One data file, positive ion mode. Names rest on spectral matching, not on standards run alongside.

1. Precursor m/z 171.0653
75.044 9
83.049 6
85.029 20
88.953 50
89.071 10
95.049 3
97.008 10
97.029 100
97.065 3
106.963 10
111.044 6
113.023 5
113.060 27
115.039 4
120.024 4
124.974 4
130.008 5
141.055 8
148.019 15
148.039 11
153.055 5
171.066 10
The ion is C8H11O4+. Confidence 0.99. tR 0.5 min.
Assigned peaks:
- m/z 171.066 C8H11O4+ precursor
- m/z 153.055 C8H9O3+
- m/z 141.055 C7H9O3+
- m/z 115.039 C5H7O3+
- m/z 113.060 C6H9O2+
- m/z 113.023 C5H5O3+
- m/z 111.044 C6H7O2+
- m/z 97.029 C5H5O2+
- m/z 85.029 C4H5O2+
- m/z 83.049 C5H7O+
- m/z 75.044 C3H7O2+

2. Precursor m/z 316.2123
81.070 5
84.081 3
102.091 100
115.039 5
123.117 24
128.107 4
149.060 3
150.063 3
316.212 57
Ion C16H30NO5+, likely [M+H]+ of C16H29NO5; structure open. Confidence 0.91. tR 2.1 min.
Possible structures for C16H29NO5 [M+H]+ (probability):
- COC(=O)CCC(=O)OCCN1C(C)(C)CC(O)CC1(C)C (0.11)
- CC1(C)CC(OC(=O)CCCC(=O)O)CC(C)(C)N1CCO (in silico) (0.03)
- COC(=O)CCC(=O)OC1CC(C)(C)N(CCO)C(C)(C)C1 (in silico) (0.03)
- other (0.83)
Assigned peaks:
- m/z 316.212 C16H30NO5+ precursor
- m/z 123.117 C9H15+
- m/z 115.039 C5H7O3+
- m/z 102.091 C5H12NO+
- m/z 81.070 C6H9+

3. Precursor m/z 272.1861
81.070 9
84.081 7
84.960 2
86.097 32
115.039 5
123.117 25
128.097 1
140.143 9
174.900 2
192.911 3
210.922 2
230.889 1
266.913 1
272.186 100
Ion C14H26NO4+, likely [M+H]+ of C14H25NO4; structure open. Confidence 0.91. tR 2.2 min.
Possible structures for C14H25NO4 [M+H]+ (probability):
- COC(=O)CCC(=O)OC1CC(C)(C)NC(C)(C)C1 (0.38)
- CC1(C)CC(OC(=O)CCCC(=O)O)CC(C)(C)N1 (0.37)
- other (0.25)
Assigned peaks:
- m/z 272.186 C14H26NO4+ precursor
- m/z 140.143 C9H18N+
- m/z 123.117 C9H15+
- m/z 115.039 C5H7O3+
- m/z 86.097 C5H12N+
- m/z 84.081 C5H10N+
- m/z 81.070 C6H9+

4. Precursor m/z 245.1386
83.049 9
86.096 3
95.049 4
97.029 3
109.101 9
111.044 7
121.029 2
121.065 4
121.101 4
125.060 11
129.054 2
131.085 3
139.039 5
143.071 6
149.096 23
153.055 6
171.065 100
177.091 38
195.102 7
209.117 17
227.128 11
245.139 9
Ion C12H21O5+, likely [M+H]+ of C12H20O5; structure open. Confidence 0.96. tR 2.3 min.
Assigned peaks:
- m/z 245.139 C12H21O5+ precursor
- m/z 227.128 C12H19O4+
- m/z 209.117 C12H17O3+
- m/z 195.102 C11H15O3+
- m/z 177.091 C11H13O2+
- m/z 171.065 C8H11O4+
- m/z 149.096 C10H13O+
- m/z 143.071 C7H11O3+
- m/z 125.060 C7H9O2+
- m/z 121.101 C9H13+
- m/z 121.065 C8H9O+
- m/z 111.044 C6H7O2+
- m/z 109.101 C8H13+
- m/z 83.049 C5H7O+

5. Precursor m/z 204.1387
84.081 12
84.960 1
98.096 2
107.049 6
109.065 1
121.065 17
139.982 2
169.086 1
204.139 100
The ion is C13H18NO+. Confidence 0.99. tR 2.3 min.
Assigned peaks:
- m/z 204.139 C13H18NO+ precursor
- m/z 121.065 C8H9O+
- m/z 109.065 C7H9O+
- m/z 107.049 C7H7O+
- m/z 98.096 C6H12N+
- m/z 84.081 C5H10N+

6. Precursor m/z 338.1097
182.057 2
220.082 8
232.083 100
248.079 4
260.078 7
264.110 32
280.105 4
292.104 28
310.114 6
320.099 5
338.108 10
Ion C13H16N5O6+, likely [M+H]+ of C13H15N5O6; structure open. Confidence 0.73. tR 2.4 min.
Assigned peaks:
- m/z 338.108 C13H16N5O6+ precursor
- m/z 320.099 C13H14N5O5+
- m/z 310.114 C12H16N5O5+
- m/z 292.104 C12H14N5O4+
- m/z 264.110 C11H14N5O3+
- m/z 260.078 C11H10N5O3+
- m/z 248.079 C10H10N5O3+
- m/z 232.083 C10H10N5O2+

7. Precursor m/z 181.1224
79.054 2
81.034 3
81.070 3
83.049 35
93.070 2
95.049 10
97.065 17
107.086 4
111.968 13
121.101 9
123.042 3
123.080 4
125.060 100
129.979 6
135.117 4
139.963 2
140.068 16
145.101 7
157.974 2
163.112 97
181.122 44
The ion is C11H17O2+. Confidence 1.00. tR 2.5 min.
Assigned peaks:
- m/z 181.122 C11H17O2+ precursor
- m/z 163.112 C11H15O+
- m/z 145.101 C11H13+
- m/z 135.117 C10H15+
- m/z 125.060 C7H9O2+
- m/z 121.101 C9H13+
- m/z 97.065 C6H9O+
- m/z 95.049 C6H7O+
- m/z 83.049 C5H7O+

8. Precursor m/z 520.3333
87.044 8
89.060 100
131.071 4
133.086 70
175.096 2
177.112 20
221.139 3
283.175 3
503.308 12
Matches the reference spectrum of undecaethylene glycol. Formula C22H46O12, ion [M+NH4]+, structure OCCOCCOCCOCCOCCOCCOCCOCCOCCOCCOCCO. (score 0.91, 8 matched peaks). tR 2.6 min.
Assigned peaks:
- m/z 503.308 C22H47O12+
- m/z 221.139 C10H21O5+ (*CCOCCOCCOCCOCCO)
- m/z 177.112 C8H17O4+ (*CCOCCOCCOCCO)
- m/z 175.096 C8H15O4+
- m/z 133.086 C6H13O3+ (*CCOCCOCCO)
- m/z 131.071 C6H11O3+
- m/z 89.060 C4H9O2+ (*CCOCCO)
- m/z 87.044 C4H7O2+

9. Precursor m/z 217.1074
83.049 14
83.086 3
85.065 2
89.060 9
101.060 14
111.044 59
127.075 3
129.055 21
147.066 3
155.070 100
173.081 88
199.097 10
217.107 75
The ion is C10H17O5+. Confidence 0.99. tR 2.6 min.
Assigned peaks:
- m/z 217.107 C10H17O5+ precursor
- m/z 199.097 C10H15O4+
- m/z 173.081 C8H13O4+
- m/z 155.070 C8H11O3+
- m/z 129.055 C6H9O3+
- m/z 111.044 C6H7O2+
- m/z 101.060 C5H9O2+
- m/z 89.060 C4H9O2+
- m/z 83.049 C5H7O+

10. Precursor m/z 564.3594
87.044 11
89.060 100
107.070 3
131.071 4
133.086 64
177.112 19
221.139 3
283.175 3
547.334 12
C24H50O13, seen as [M+NH4]+. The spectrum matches dodecaethylene glycol, OCCOCCOCCOCCOCCOCCOCCOCCOCCOCCOCCOCCO (MSI level 2). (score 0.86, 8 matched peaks). tR 2.6 min.
Assigned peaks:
- m/z 547.334 C24H51O13+
- m/z 221.139 C10H21O5+ (*CCOCCOCCOCCOCCO)
- m/z 177.112 C8H17O4+ (*CCOCCOCCOCCO)
- m/z 133.086 C6H13O3+ (*CCOCCOCCO)
- m/z 131.071 C6H11O3+
- m/z 89.060 C4H9O2+ (*CCOCCO)
- m/z 87.044 C4H7O2+

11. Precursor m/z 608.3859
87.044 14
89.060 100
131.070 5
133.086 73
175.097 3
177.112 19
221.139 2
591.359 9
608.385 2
Formula C26H54O14, ion [M+NH4]+. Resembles HO-PEG13-OH (OCCOCCOCCOCCOCCOCCOCCOCCOCCOCCOCCOCCOCCO) but not peak for peak; possibly an isomer. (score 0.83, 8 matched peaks). tR 2.7 min.
Assigned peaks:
- m/z 608.385 C26H58NO14+ precursor
- m/z 221.139 C10H21O5+
- m/z 177.112 C8H17O4+
- m/z 133.086 C6H13O3+
- m/z 89.060 C4H9O2+
- m/z 87.044 C4H7O2+

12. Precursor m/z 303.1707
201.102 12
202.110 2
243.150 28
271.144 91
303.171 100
Ion C17H23N2O3+, likely [M+H]+ of C17H22N2O3; structure open. Confidence 0.96. tR 2.7 min.
Assigned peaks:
- m/z 303.171 C17H23N2O3+ precursor
- m/z 271.144 C16H19N2O2+
- m/z 243.150 C15H19N2O+
- m/z 201.102 C12H13N2O+

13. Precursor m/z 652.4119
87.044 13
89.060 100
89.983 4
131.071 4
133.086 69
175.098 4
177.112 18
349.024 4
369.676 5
C28H58O15, [M+NH4]+: HO-PEG14-OH or an isomer (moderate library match). OCCOCCOCCOCCOCCOCCOCCOCCOCCOCCOCCOCCOCCOCCO. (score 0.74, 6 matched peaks). tR 2.7 min.
Assigned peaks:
- m/z 177.112 C8H17O4+
- m/z 175.098 C8H15O4+
- m/z 133.086 C6H13O3+
- m/z 131.071 C6H11O3+
- m/z 89.060 C4H9O2+
- m/z 87.044 C4H7O2+

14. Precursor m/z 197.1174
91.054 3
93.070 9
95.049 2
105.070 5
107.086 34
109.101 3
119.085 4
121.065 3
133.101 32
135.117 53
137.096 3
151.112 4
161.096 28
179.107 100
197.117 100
[M+H]+, C11H16O3, CC1(C)CC(O)CC2(C)OC(=O)C=C12, Loliolide [level 2]. tR 2.7 min.
Assigned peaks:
- m/z 197.117 C11H17O3+ precursor
- m/z 179.107 C11H15O2+
- m/z 161.096 C11H13O+
- m/z 151.112 C10H15O+
- m/z 137.096 C9H13O+
- m/z 135.117 C10H15+
- m/z 133.101 C10H13+
- m/z 121.065 C8H9O+
- m/z 119.085 C9H11+
- m/z 109.101 C8H13+
- m/z 107.086 C8H11+
- m/z 105.070 C8H9+
- m/z 95.049 C6H7O+
- m/z 93.070 C7H9+
- m/z 91.054 C7H7+

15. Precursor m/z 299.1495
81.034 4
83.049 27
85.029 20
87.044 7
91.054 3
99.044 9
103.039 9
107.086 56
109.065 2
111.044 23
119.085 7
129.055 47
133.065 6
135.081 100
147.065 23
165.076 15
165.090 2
Ion C15H23O6+, likely [M+H]+ of C15H22O6; structure open. Confidence 0.98. tR 2.9 min.
Possible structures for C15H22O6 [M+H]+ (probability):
- Cc1ccc(C2OCC(O)C(C(O)C(O)CO)O2)cc1C (0.17)
- Cc1ccc(C2OC(CO)C(O)C(C(O)CO)O2)cc1C (0.08)
- Cc1ccc(C2OCC(O)C(C(O)C(O)CO)O2)c(C)c1 (0.06)
- other (0.69)
Assigned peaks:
- m/z 165.076 C6H13O5+
- m/z 147.065 C6H11O4+
- m/z 135.081 C9H11O+
- m/z 133.065 C9H9O+
- m/z 129.055 C6H9O3+
- m/z 119.085 C9H11+
- m/z 111.044 C6H7O2+
- m/z 107.086 C8H11+
- m/z 103.039 C4H7O3+
- m/z 99.044 C5H7O2+
- m/z 87.044 C4H7O2+
- m/z 85.029 C4H5O2+
- m/z 83.049 C5H7O+

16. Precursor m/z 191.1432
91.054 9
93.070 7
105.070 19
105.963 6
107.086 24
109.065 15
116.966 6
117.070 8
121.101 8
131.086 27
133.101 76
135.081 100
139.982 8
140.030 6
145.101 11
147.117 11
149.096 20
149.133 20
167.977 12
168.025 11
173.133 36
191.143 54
The ion is C13H19O+. Confidence 1.00. tR 3.0 min.
Possible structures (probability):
- 4-(2,6,6-trimethylcyclohex-2-en-1-ylidene)but-3-en-2-one, CC(=O)C=C=C1C(C)=CCCC1(C)C as [M+H]+ (0.13)
- hydroxy-beta-ionone, CC(=O)C=CC1=C(C)CC(O)CC1(C)C as [M+H-H2O]+ (0.06)
- other (0.81)
Assigned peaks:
- m/z 191.143 C13H19O+ precursor
- m/z 173.133 C13H17+
- m/z 149.133 C11H17+
- m/z 149.096 C10H13O+
- m/z 147.117 C11H15+
- m/z 145.101 C11H13+
- m/z 135.081 C9H11O+
- m/z 133.101 C10H13+
- m/z 131.086 C10H11+
- m/z 121.101 C9H13+
- m/z 117.070 C9H9+
- m/z 109.065 C7H9O+
- m/z 107.086 C8H11+
- m/z 105.070 C8H9+
- m/z 93.070 C7H9+
- m/z 91.054 C7H7+

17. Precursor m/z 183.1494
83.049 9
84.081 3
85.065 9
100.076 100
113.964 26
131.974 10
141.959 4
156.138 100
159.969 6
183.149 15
Ion C10H19N2O+, likely [M+H]+ of C10H18N2O; structure open. Confidence 0.95. tR 3.0 min.
Assigned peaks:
- m/z 183.149 C10H19N2O+ precursor
- m/z 156.138 C9H18NO+
- m/z 100.076 C5H10NO+
- m/z 85.065 C5H9O+
- m/z 83.049 C5H7O+

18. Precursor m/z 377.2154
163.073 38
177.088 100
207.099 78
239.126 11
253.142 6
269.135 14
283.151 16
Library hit: C(OC)N(COC)c1nc(N(CO)COC)nc(N(COC)COC)n1; C14H28N6O6; [M+H]+. tR 3.1 min.
Assigned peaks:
- m/z 283.151 C11H19N6O3+
- m/z 239.126 C11H17N3O3+•
- m/z 207.099 C8H11N6O+
- m/z 177.088 C7H9N6+
- m/z 163.073 C6H7N6+

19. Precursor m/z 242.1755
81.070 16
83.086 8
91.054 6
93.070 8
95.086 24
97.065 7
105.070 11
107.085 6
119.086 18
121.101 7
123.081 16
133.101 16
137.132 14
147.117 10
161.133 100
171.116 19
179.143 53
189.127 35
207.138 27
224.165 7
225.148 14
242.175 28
The ion is C13H24NO3+. Confidence 0.99. tR 3.3 min.
Assigned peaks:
- m/z 242.175 C13H24NO3+ precursor
- m/z 225.148 C13H21O3+
- m/z 224.165 C13H22NO2+
- m/z 207.138 C13H19O2+
- m/z 189.127 C13H17O+
- m/z 179.143 C12H19O+
- m/z 171.116 C13H15+
- m/z 161.133 C12H17+
- m/z 147.117 C11H15+
- m/z 137.132 C10H17+
- m/z 133.101 C10H13+
- m/z 123.081 C8H11O+
- m/z 121.101 C9H13+
- m/z 119.086 C9H11+
- m/z 107.085 C8H11+
- m/z 105.070 C8H9+
- m/z 97.065 C6H9O+
- m/z 95.086 C7H11+
- m/z 93.070 C7H9+
- m/z 91.054 C7H7+
- m/z 83.086 C6H11+
- m/z 81.070 C6H9+

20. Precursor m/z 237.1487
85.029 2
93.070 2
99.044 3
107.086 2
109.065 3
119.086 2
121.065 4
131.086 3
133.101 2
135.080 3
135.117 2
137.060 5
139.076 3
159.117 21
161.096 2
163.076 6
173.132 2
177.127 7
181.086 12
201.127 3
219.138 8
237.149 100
The ion is C14H21O3+. Confidence 1.00. tR 3.4 min.
Assigned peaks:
- m/z 237.149 C14H21O3+ precursor
- m/z 219.138 C14H19O2+
- m/z 201.127 C14H17O+
- m/z 181.086 C10H13O3+
- m/z 177.127 C12H17O+
- m/z 173.132 C13H17+
- m/z 163.076 C10H11O2+
- m/z 161.096 C11H13O+
- m/z 159.117 C12H15+
- m/z 139.076 C8H11O2+
- m/z 137.060 C8H9O2+
- m/z 135.117 C10H15+
- m/z 135.080 C9H11O+
- m/z 133.101 C10H13+
- m/z 131.086 C10H11+
- m/z 121.065 C8H9O+
- m/z 119.086 C9H11+
- m/z 109.065 C7H9O+
- m/z 107.086 C8H11+
- m/z 99.044 C5H7O2+
- m/z 93.070 C7H9+
- m/z 85.029 C4H5O2+

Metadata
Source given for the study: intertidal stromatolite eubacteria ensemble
Instrument: Q Exactive
Preparation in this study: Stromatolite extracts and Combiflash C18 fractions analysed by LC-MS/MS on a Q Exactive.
Setting: intertidal pool
Data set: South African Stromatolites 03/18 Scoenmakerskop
